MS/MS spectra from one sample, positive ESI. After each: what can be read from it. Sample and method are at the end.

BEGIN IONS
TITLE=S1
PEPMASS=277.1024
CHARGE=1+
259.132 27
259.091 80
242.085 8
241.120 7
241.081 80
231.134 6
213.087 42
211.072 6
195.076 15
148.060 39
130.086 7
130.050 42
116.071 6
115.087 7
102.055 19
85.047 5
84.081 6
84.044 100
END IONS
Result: C10H17N2O7+; most likely C10H16N2O7 as [M+H]+. No structure assigned. Likely class: Carboxylic acids and derivatives. Confidence 0.92. Retention time: 2.1 min.
Annotated peaks: 84.044 C4H6NO+; 84.081 C5H10N+; 102.055 C4H8NO2+; 115.087 C5H11N2O+; 116.071 C5H10NO2+; 130.050 C5H8NO3+; 130.086 C6H12NO2+; 148.060 C5H10NO4+; 195.076 C9H11N2O3+ (loss of CH6O4); 211.072 C9H11N2O4+ (loss of CH6O3); 213.087 C9H13N2O4+ (loss of CH2O2 + H2O); 241.081 C10H13N2O5+ (loss of 2 H2O)
Chance of each structure for C10H16N2O7 [M+H]+: Glu-glu, NC(CCC(=O)O)C(=O)NC(CCC(=O)O)C(=O)O, p=0.19; .gamma.-Glutamyl-L-glutamic Acid, NC(CCC(=O)NC(CCC(=O)O)C(=O)O)C(=O)O, p=0.04; other, p=0.77

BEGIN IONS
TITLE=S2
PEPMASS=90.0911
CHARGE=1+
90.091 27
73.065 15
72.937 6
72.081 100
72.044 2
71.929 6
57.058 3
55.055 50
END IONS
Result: C4H12NO+; most likely C4H11NO as [M+H]+. No structure assigned. Confidence 0.84. Retention time: 1.9 min.
Annotated peaks: 55.055 C4H7+ (loss of H2O + NH3); 72.081 C4H10N+ (loss of H2O); 73.065 C4H9O+ (loss of NH3); 90.091 C4H12NO+ (precursor)
Chance of each structure for C4H11NO [M+H]+: 4-Amino-1-butanol, NCCCCO, p=0.25; butan-2-yl(oxido)azanium, CCC(C)[NH2+][O-], p=0.06; 1-aminobutan-2-ol, CCC(O)CN, p=0.06; Dimethylethanolamine, CN(C)CCO, p=0.04; 2-aminobutan-1-ol, CCC(N)CO, p=0.03; other, p=0.56

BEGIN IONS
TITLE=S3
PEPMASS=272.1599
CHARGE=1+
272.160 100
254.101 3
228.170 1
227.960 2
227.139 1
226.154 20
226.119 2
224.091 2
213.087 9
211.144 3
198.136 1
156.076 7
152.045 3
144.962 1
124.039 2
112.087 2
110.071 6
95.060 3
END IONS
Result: C12H22N3O4+; most likely C12H21N3O4 as [M+H]+. No structure assigned. Confidence 0.74. Retention time: 2.4 min.
Annotated peaks: 95.060 C5H7N2+; 110.071 C5H8N3+; 112.087 C5H10N3+; 124.039 C6H6NO2+; 156.076 C6H10N3O2+; 211.144 C11H19N2O2+ (loss of CH3NO2); 213.087 C9H13N2O4+ (loss of C3H9N); 226.119 C10H16N3O3+ (loss of C2H6O); 226.154 C11H20N3O2+ (loss of CH2O2); 227.139 C11H19N2O3+ (loss of CH3NO); 228.170 C11H22N3O2+ (loss of CO2); 272.160 C12H22N3O4+ (precursor)

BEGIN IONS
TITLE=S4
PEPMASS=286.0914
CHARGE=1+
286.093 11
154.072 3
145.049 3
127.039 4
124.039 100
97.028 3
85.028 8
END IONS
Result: Ion formula C12H16NO7+; adduct and structure open. Confidence 1.00. Retention time: 2.0 min.
Annotated peaks: 85.028 C4H5O2+; 124.039 C6H6NO2+; 286.093 C12H16NO7+ (precursor)

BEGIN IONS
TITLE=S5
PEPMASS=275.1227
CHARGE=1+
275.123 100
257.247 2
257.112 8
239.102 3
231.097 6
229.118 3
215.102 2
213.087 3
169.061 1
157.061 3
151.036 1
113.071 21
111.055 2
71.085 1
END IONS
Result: Best ion formula, uncertain: C11H19N2O6+. Confidence 0.81. Retention time: 2.2 min.
Annotated peaks: 71.085 C5H11+; 111.055 C5H7N2O+; 113.071 C5H9N2O+; 157.061 C6H9N2O3+; 169.061 C7H9N2O3+; 213.087 C9H13N2O4+ (loss of C2H6O2); 215.102 C9H15N2O4+ (loss of C2H4O2); 229.118 C10H17N2O4+ (loss of CH2O2); 231.097 C9H15N2O5+ (loss of C2H4O); 239.102 C11H15N2O4+ (loss of 2 H2O); 257.112 C11H17N2O5+ (loss of H2O); 275.123 C11H19N2O6+ (precursor)

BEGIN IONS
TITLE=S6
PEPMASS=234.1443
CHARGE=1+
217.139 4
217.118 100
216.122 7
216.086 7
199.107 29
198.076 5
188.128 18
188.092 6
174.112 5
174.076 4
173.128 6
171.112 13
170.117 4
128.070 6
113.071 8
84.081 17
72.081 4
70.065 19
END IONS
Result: C9H20N3O4+; most likely C9H19N3O4 as [M+H]+. No structure assigned. Likely class: Carboxylic acids and derivatives. Confidence 0.97. Retention time: 2.3 min.
Annotated peaks: 70.065 C4H8N+; 72.081 C4H10N+; 84.081 C5H10N+; 113.071 C5H9N2O+; 128.070 C6H10NO2+; 171.112 C8H15N2O2+ (loss of CH5NO2); 173.128 C8H17N2O2+ (loss of CH3NO2); 174.076 C7H12NO4+ (loss of C2H8N2); 174.112 C8H16NO3+ (loss of CH4N2O); 188.092 C8H14NO4+ (loss of CH6N2); 199.107 C9H15N2O3+ (loss of H2O + NH3); 217.118 C9H17N2O4+ (loss of NH3)

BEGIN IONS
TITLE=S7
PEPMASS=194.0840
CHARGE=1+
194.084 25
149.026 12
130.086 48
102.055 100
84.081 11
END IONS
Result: C7H16NO3S+; most likely C7H15NO3S as [M+H]+. No structure assigned. Likely class: Carboxylic acids and derivatives. Confidence 0.98. Retention time: 1.9 min.
Annotated peaks: 84.081 C5H10N+; 102.055 C4H8NO2+ (loss of C3H8OS); 130.086 C6H12NO2+ (loss of CH4OS); 149.026 C5H9O3S+ (loss of C2H7N); 194.084 C7H16NO3S+ (precursor)
Chance of each structure for C7H15NO3S [M+H]+: CCNC(CCS(C)=O)C(=O)O (in silico), p=0.19; other, p=0.81

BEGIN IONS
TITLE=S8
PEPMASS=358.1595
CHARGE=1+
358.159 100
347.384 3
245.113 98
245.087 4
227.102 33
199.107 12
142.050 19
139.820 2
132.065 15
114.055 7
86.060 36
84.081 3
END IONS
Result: C15H24N3O7+; most likely C15H23N3O7 as [M+H]+. No structure assigned. Confidence 0.97. Retention time: 2.4 min.
Annotated peaks: 86.060 C4H8NO+; 114.055 C5H8NO2+; 132.065 C5H10NO3+; 142.050 C6H8NO3+; 199.107 C9H15N2O3+; 227.102 C10H15N2O4+; 245.113 C10H17N2O5+; 358.159 C15H24N3O7+ (precursor)
Chance of each structure for C15H23N3O7 [M+H]+: O=C(O)C1CC(O)CN1C(=O)C1CC(O)CN1C(=O)C1CC(O)CN1, p=0.23; CCC(=O)NCC(=O)N1CC(O)CC1C(=O)N1CC(O)CC1C(=O)O (in silico), p=0.04; other, p=0.73

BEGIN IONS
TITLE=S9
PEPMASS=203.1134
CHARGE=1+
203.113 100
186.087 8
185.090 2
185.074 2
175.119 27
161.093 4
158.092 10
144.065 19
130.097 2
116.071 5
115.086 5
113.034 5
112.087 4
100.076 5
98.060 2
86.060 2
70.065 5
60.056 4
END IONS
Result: Level 3: related to the [M+H]+ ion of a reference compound, CCC(=O)NC(CCCN=C(N)N)C(=O)O, with -C2H4 (-28.0313 Da). That gives C7H14N4O3 ([M+H]+). The link is tentative. Retention time: 2.4 min.
Annotated peaks: 70.065 C4H8N+; 86.060 C4H8NO+; 98.060 C5H8NO+; 100.076 C5H10NO+; 112.087 C5H10N3+ (loss of C2H5NO3); 113.034 C4H5N2O2+ (loss of C3H10N2O); 115.086 C5H11N2O+ (loss of C2H4N2O2); 116.071 C5H10NO2+ (loss of C2H5N3O); 130.097 C5H12N3O+ (loss of C2H3NO2); 144.065 C6H10NO3+ (loss of CH5N3); 158.092 C6H12N3O2+ (loss of CH3NO); 161.093 C6H13N2O3+ (loss of CH2N2); 175.119 C6H15N4O2+ (loss of CO); 186.087 C7H12N3O3+ (loss of NH3); 203.113 C7H15N4O3+ (precursor)

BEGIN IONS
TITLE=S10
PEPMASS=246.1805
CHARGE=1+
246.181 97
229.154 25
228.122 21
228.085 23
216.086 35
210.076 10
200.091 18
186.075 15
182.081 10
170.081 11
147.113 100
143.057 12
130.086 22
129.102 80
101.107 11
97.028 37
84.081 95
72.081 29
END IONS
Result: C11H24N3O3+; most likely C11H23N3O3 as [M+H]+. No structure assigned. Likely class: Carboxylic acids and derivatives. Confidence 0.98. Retention time: 2.4 min.
Annotated peaks: 72.081 C4H10N+; 84.081 C5H10N+; 97.028 C5H5O2+; 101.107 C5H13N2+; 129.102 C6H13N2O+; 130.086 C6H12NO2+; 147.113 C6H15N2O2+ (loss of C5H9NO); 229.154 C11H21N2O3+ (loss of NH3); 246.181 C11H24N3O3+ (precursor)
Chance of each structure for C11H23N3O3 [M+H]+: Valyllysine, CC(C)C(N)C(=O)NC(CCCCN)C(=O)O, p=0.29; Lysylvaline, CC(C)C(NC(=O)C(N)CCCCN)C(=O)O, p=0.13; CCCC(N)C(=O)NC(CCCCN)C(=O)O (in silico), p=0.03; other, p=0.55

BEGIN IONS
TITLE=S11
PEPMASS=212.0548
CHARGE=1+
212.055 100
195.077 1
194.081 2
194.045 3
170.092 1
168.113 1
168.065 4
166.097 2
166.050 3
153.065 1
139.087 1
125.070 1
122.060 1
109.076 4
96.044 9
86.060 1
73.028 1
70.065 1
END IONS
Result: Ion formula C9H10NO5+; adduct and structure open. Confidence 0.94. Retention time: 2.5 min.
Annotated peaks: 73.028 C3H5O2+; 96.044 C5H6NO+; 122.060 C7H8NO+ (loss of C2H2O4); 166.050 C8H8NO3+ (loss of CH2O2); 168.065 C8H10NO3+ (loss of CO2); 194.045 C9H8NO4+ (loss of H2O); 212.055 C9H10NO5+ (precursor)

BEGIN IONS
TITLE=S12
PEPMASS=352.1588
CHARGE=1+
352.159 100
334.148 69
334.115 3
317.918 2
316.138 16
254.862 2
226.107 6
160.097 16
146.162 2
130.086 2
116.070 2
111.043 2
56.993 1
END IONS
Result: Ion formula C14H26NO9+; adduct and structure open. Confidence 0.96. Retention time: 2.3 min.
Annotated peaks: 160.097 C7H14NO3+; 226.107 C11H16NO4+; 316.138 C14H22NO7+ (loss of 2 H2O); 334.148 C14H24NO8+ (loss of H2O); 352.159 C14H26NO9+ (precursor)
Chance of each structure for C14H25NO9 [M+H]+: validoxylamine B, OCC1=CC(NC2C(O)C(O)C(O)C(CO)C2O)C(O)C(O)C1O, p=0.15; Validoxylamine G, OCC1=CC(NC2CC(O)(CO)C(O)C(O)C2O)C(O)C(O)C1O, p=0.14; other, p=0.71

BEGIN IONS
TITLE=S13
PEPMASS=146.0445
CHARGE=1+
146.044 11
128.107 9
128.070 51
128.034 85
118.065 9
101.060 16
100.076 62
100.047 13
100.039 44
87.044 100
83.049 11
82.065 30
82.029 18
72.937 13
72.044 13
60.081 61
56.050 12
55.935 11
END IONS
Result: Ion formula C5H8NO4+; adduct and structure open. Confidence 0.99. Retention time: 2.3 min.
Annotated peaks: 56.050 C3H6N+ (loss of C2H2O4); 72.044 C3H6NO+ (loss of C2H2O3); 82.029 C4H4NO+ (loss of CH2O2 + H2O); 87.044 C4H7O2+ (loss of CHNO2); 100.039 C4H6NO2+ (loss of CH2O2); 128.034 C5H6NO3+ (loss of H2O); 146.044 C5H8NO4+ (precursor)

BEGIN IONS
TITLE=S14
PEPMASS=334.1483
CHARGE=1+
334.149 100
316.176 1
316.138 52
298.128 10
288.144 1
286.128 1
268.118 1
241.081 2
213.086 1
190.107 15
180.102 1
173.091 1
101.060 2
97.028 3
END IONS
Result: C14H24NO8+ fits the precursor and fragments; [M+H]+ of C14H23NO8. Structure not assigned. Retention time: 2.5 min.
Annotated peaks: 97.028 C5H5O2+; 190.107 C8H16NO4+; 298.128 C14H20NO6+ (loss of 2 H2O); 316.138 C14H22NO7+ (loss of H2O); 334.149 C14H24NO8+ (precursor)

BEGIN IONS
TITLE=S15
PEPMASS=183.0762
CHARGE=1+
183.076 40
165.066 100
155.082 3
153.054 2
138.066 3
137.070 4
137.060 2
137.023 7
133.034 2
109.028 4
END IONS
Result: Ion formula C8H11N2O3+; adduct and structure open. Confidence 1.00. Retention time: 2.0 min.
Annotated peaks: 109.028 C6H5O2+ (loss of C2H6N2O); 137.023 C7H5O3+ (loss of CH6N2); 137.070 C7H9N2O+ (loss of CH2O2); 165.066 C8H9N2O2+ (loss of H2O); 183.076 C8H11N2O3+ (precursor)

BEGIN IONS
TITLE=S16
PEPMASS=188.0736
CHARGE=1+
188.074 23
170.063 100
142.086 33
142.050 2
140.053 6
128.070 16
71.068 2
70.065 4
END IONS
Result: Ion formula C8H14NO2S+; adduct and structure open. Likely class: Azoles. Confidence 1.00. Retention time: 2.4 min.
Annotated peaks: 128.070 C6H10NO2+ (loss of C2H4S); 140.053 C7H10NS+ (loss of CH4O2); 142.086 C7H12NO2+ (loss of CH2S); 170.063 C8H12NOS+ (loss of H2O); 188.074 C8H14NO2S+ (precursor)

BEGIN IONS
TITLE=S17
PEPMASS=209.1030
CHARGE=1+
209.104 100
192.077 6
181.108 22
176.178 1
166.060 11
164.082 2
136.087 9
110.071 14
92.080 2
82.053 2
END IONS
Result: Ion formula C9H13N4O2+; adduct and structure open. Confidence 1.00. Retention time: 2.4 min.
Annotated peaks: 110.071 C5H8N3+ (loss of C4H5NO2); 136.087 C7H10N3+ (loss of C2H3NO2); 164.082 C8H10N3O+ (loss of CH3NO); 166.060 C7H8N3O2+ (loss of C2H5N); 181.108 C8H13N4O+ (loss of CO); 192.077 C9H10N3O2+ (loss of NH3); 209.104 C9H13N4O2+ (precursor)

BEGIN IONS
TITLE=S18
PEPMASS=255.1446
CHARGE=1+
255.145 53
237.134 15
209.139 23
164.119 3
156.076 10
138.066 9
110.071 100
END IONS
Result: Formula C11H18N4O3, ion [M+H]+. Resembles histidyl-dl-valine (CC(C)C(NC(=O)C(N)Cc1c[nH]cn1)C(=O)O) but not peak for peak; possibly an isomer. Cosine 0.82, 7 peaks. Retention time: 2.2 min.
Annotated peaks: 110.071 C5H8N3+; 138.066 C6H8N3O+; 156.076 C6H10N3O2+ (loss of C5H9NO); 164.119 C9H14N3+ (loss of C2H5NO3); 209.139 C10H17N4O+ (loss of CH2O2); 237.134 C11H17N4O2+ (loss of H2O); 255.145 C11H19N4O3+ (precursor)

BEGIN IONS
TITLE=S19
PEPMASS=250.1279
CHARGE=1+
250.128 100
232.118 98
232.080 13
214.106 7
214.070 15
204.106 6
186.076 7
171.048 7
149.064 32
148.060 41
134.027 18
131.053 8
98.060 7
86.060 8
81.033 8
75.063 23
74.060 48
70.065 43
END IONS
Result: C10H20NO6+; most likely C10H19NO6 as [M+H]+. No structure assigned. Confidence 0.75. Retention time: 2.0 min.
Annotated peaks: 70.065 C4H8N+; 74.060 C3H8NO+; 81.033 C5H5O+; 86.060 C4H8NO+; 98.060 C5H8NO+; 148.060 C5H10NO4+; 186.076 C8H12NO4+ (loss of C2H8O2); 214.106 C10H16NO4+ (loss of 2 H2O); 232.118 C10H18NO5+ (loss of H2O); 250.128 C10H20NO6+ (precursor)

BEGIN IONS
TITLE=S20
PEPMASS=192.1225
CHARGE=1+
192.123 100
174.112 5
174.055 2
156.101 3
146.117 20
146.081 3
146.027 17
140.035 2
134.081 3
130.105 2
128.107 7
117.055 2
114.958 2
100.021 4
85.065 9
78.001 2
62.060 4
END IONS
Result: C8H18NO4+; most likely C8H17NO4 as [M+H]+. No structure assigned. Confidence 0.90. Retention time: 2.2 min.
Annotated peaks: 62.060 C2H8NO+; 85.065 C5H9O+; 117.055 C5H9O3+ (loss of C3H9NO); 128.107 C7H14NO+ (loss of CH2O2 + H2O); 134.081 C5H12NO3+ (loss of C3H6O); 146.081 C6H12NO3+ (loss of C2H6O); 146.117 C7H16NO2+ (loss of CH2O2); 156.101 C8H14NO2+ (loss of 2 H2O); 174.112 C8H16NO3+ (loss of H2O); 192.123 C8H18NO4+ (precursor)

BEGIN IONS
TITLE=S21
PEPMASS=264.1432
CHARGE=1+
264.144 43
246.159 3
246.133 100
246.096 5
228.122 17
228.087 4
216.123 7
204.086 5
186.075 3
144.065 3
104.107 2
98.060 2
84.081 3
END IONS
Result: Best ion formula, uncertain: C11H22NO6+. Another ion of the same compound would help confirm this. Confidence 0.54. Retention time: 2.5 min.
Annotated peaks: 204.086 C8H14NO5+ (loss of C3H8O); 216.123 C10H18NO4+ (loss of CH4O2); 228.122 C11H18NO4+ (loss of 2 H2O); 246.133 C11H20NO5+ (loss of H2O); 264.144 C11H22NO6+ (precursor)

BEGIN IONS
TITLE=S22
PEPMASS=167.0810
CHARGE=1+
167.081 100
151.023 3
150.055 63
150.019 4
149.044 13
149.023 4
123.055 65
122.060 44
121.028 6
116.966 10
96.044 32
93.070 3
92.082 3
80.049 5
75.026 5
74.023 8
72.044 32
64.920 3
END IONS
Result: Ion formula C8H11N2O2+; adduct and structure open. Confidence 0.95. Retention time: 2.1 min.
Annotated peaks: 72.044 C3H6NO+ (loss of C5H5NO); 74.023 C2H4NO2+ (loss of C6H7N); 80.049 C5H6N+ (loss of C3H5NO2); 93.070 C7H9+ (loss of CH2N2O2); 96.044 C5H6NO+ (loss of C3H5NO); 121.028 C7H5O2+ (loss of CH6N2); 122.060 C7H8NO+ (loss of CH3NO); 123.055 C6H7N2O+ (loss of C2H4O); 150.055 C8H8NO2+ (loss of NH3); 167.081 C8H11N2O2+ (precursor)

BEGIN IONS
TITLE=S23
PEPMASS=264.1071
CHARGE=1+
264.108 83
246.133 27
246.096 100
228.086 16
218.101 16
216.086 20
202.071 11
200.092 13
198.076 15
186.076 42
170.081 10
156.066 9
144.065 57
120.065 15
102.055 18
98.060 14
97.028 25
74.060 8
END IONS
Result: Ion formula C10H18NO7+; adduct and structure open. Confidence 0.98. Retention time: 2.4 min.
Annotated peaks: 74.060 C3H8NO+; 97.028 C5H5O2+; 98.060 C5H8NO+; 102.055 C4H8NO2+; 120.065 C4H10NO3+; 144.065 C6H10NO3+; 156.066 C7H10NO3+; 170.081 C8H12NO3+ (loss of C2H6O4); 186.076 C8H12NO4+ (loss of C2H6O3); 198.076 C9H12NO4+ (loss of CH6O3); 200.092 C9H14NO4+ (loss of CH2O2 + H2O); 202.071 C8H12NO5+ (loss of C2H6O2); 216.086 C9H14NO5+ (loss of CH4O2); 218.101 C9H16NO5+ (loss of CH2O2); 228.086 C10H14NO5+ (loss of 2 H2O); 246.096 C10H16NO6+ (loss of H2O); 264.108 C10H18NO7+ (precursor)

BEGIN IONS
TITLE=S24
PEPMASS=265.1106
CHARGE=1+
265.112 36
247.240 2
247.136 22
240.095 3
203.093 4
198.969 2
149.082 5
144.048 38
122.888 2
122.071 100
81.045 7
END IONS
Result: Ion formula C12H17N4OS+; adduct and structure open. Likely class: Diazines. Confidence 1.00. Retention time: 2.5 min.
Annotated peaks: 81.045 C4H5N2+; 122.071 C6H8N3+; 144.048 C6H10NOS+; 149.082 C7H9N4+; 265.112 C12H17N4OS+ (precursor)

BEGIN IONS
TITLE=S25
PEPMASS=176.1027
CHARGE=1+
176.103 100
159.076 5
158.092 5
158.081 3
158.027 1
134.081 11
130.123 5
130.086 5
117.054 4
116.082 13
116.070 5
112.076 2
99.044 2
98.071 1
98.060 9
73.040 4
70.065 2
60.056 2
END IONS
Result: C6H14N3O3+; most likely C6H13N3O3 as [M+H]+. No structure assigned. Confidence 0.99. Retention time: 2.6 min.
Annotated peaks: 70.065 C4H8N+; 73.040 C2H5N2O+; 98.060 C5H8NO+ (loss of CH6N2O2); 98.071 C4H8N3+ (loss of C2H6O3); 99.044 C5H7O2+ (loss of CH7N3O); 116.070 C5H10NO2+ (loss of CH4N2O); 116.082 C4H10N3O+ (loss of C2H4O2); 117.054 C5H9O3+ (loss of CH5N3); 134.081 C5H12NO3+ (loss of CH2N2); 158.092 C6H12N3O2+ (loss of H2O); 159.076 C6H11N2O3+ (loss of NH3); 176.103 C6H14N3O3+ (precursor)
Chance of each structure for C6H13N3O3 [M+H]+: N=C(N)NCCC(O)CC(=O)O (in silico), p=0.15; other, p=0.85

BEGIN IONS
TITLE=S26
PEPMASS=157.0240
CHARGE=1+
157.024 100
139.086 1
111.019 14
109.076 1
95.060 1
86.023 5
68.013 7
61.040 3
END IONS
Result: C5H5N2O4+; most likely C5H4N2O4 as [M+H]+. No structure assigned. Likely class: Diazines. Confidence 1.00. Retention time: 2.5 min.
Annotated peaks: 68.013 C3H2NO+ (loss of C2H3NO3); 86.023 C3H4NO2+ (loss of C2HNO2); 111.019 C4H3N2O2+ (loss of CH2O2); 157.024 C5H5N2O4+ (precursor)
Chance of each structure for C5H4N2O4 [M+H]+: Orotic acid, O=C(O)c1cc(O)nc(O)n1, p=0.36; 5-hydroxy-6-oxo-1H-pyrimidine-2-carboxylic acid, O=C(O)c1ncc(O)c(=O)[nH]1, p=0.07; 4,6-dioxo-1H-pyrimidine-2-carboxylic acid, O=C1CC(=O)NC(C(=O)O)=N1 (in silico), p=0.03; other, p=0.54

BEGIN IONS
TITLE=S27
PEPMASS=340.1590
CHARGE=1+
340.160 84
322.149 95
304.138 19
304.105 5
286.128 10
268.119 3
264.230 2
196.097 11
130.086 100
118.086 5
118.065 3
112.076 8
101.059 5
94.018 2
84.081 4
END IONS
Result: C13H26NO9+; most likely C13H25NO9 as [M+H]+. No structure assigned. Confidence 0.75. Retention time: 2.5 min.
Annotated peaks: 84.081 C5H10N+; 101.059 C5H9O2+; 112.076 C6H10NO+; 118.086 C5H12NO2+; 130.086 C6H12NO2+; 196.097 C10H14NO3+; 286.128 C13H20NO6+ (loss of 3 H2O); 304.138 C13H22NO7+ (loss of 2 H2O); 322.149 C13H24NO8+ (loss of H2O); 340.160 C13H26NO9+ (precursor)

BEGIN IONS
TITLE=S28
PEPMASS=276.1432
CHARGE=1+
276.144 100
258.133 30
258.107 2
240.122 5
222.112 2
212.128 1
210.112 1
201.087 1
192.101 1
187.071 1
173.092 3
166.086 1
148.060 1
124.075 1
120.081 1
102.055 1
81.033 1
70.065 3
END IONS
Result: C12H22NO6+; most likely C12H21NO6 as [M+H]+. No structure assigned. Confidence 0.78. Retention time: 2.3 min.
Annotated peaks: 70.065 C4H8N+; 212.128 C11H18NO3+ (loss of CH2O2 + H2O); 222.112 C12H16NO3+ (loss of 3 H2O); 240.122 C12H18NO4+ (loss of 2 H2O); 258.133 C12H20NO5+ (loss of H2O); 276.144 C12H22NO6+ (precursor)

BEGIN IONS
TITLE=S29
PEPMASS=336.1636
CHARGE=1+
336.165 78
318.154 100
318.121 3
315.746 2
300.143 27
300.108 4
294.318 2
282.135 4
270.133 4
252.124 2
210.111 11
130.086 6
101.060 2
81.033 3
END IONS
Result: C14H26NO8+; most likely C14H25NO8 as [M+H]+. No structure assigned. Confidence 0.79. Retention time: 2.4 min.
Annotated peaks: 130.086 C6H12NO2+; 210.111 C11H16NO3+; 300.143 C14H22NO6+ (loss of 2 H2O); 318.154 C14H24NO7+ (loss of H2O); 336.165 C14H26NO8+ (precursor)

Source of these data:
Organism: Homo sapiens
Run details: material: stool; extract: wet; treatment: vegan diet; method: LC-MS/MS positive, data-dependent MS2 setting IE2
Project: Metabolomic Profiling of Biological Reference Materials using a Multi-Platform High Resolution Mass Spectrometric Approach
